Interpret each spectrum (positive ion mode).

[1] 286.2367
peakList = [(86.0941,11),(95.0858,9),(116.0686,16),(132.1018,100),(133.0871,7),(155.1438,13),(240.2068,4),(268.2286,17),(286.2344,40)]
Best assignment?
Fragment formulas: 268.2286 C16H30NO2+, 155.1438 C10H19O+, 132.1018 C6H14NO2+, 116.0686 C5H10NO2+, 95.0858 C7H11+. C16H32NO3+; most likely C16H31NO3 as [M+H]+. No structure assigned. RT 5.7 min.

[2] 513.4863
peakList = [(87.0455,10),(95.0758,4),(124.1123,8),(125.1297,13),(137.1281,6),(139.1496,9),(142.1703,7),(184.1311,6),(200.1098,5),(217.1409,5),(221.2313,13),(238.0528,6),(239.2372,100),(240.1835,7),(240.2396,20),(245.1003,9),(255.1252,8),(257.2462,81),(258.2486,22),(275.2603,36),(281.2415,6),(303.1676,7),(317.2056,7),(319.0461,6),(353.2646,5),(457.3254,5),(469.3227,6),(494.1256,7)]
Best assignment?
Peaks explained: 257.2462 C16H33O2+, 239.2372 C16H31O+. The ion is C32H65O4+. RT 7.7 min.

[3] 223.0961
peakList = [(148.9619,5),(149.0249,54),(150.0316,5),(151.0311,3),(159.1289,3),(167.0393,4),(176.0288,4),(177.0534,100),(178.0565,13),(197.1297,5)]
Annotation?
Fragments: 177.0534 C10H9O3+, 149.0249 C8H5O3+. Best structure, with high confidence: Diethyl phthalate, CCOC(=O)c1ccccc1C(=O)OCC (C12H14O4, [M+H]+). RT 4.7 min.
Ranked candidates for C12H14O4 [M+H]+: Diethyl phthalate, CCOC(=O)c1ccccc1C(=O)OCC, p=95% | not listed, p=5%

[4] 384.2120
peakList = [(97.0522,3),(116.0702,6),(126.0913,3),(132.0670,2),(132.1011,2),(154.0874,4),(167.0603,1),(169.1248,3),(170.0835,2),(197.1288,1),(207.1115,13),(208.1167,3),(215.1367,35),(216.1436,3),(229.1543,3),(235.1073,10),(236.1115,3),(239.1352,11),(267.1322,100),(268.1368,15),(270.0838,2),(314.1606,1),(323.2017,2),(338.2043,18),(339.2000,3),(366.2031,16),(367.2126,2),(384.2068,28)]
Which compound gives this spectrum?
Main product ions: 267.1322 C13H19N2O4+, 215.1367 C10H19N2O3+. C18H30N3O6+; most likely C18H29N3O6 as [M+H]+. No structure assigned. RT 3.6 min.

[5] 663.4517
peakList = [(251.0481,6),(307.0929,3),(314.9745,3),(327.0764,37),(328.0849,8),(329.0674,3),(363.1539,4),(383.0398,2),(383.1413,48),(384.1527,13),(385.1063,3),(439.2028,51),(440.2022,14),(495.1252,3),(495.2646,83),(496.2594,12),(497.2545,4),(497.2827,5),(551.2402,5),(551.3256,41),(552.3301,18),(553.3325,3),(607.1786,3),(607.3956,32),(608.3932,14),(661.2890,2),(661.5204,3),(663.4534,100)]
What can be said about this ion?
Fragment formulas: 495.2646 C30H40O4P+, 439.2028 C26H32O4P+, 383.1413 C22H24O4P+. C42H63O4P, [M+H]+: Tris(2,4-di-tert-butylphenyl)phosphate or an isomer (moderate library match). C(C)(C)(C)c1ccc(OP(=O)(Oc2ccc(C(C)(C)C)cc2C(C)(C)C)Oc2ccc(C(C)(C)C)cc2C(C)(C)C)c(C(C)(C)C)c1. RT 9.0 min.

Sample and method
Organism or sample type: Staphylococcus epidermidis
Mass spectrometer: maXis
Study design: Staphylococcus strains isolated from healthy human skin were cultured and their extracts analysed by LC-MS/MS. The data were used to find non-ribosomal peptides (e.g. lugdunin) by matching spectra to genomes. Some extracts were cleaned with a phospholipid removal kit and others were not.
Run details: setting: healthy human skin isolate; medium: Tryptic Soy Broth; extract: methanol; material: bacterial culture supernatant extract
Data set: Staphylococcus healthy skin isolates
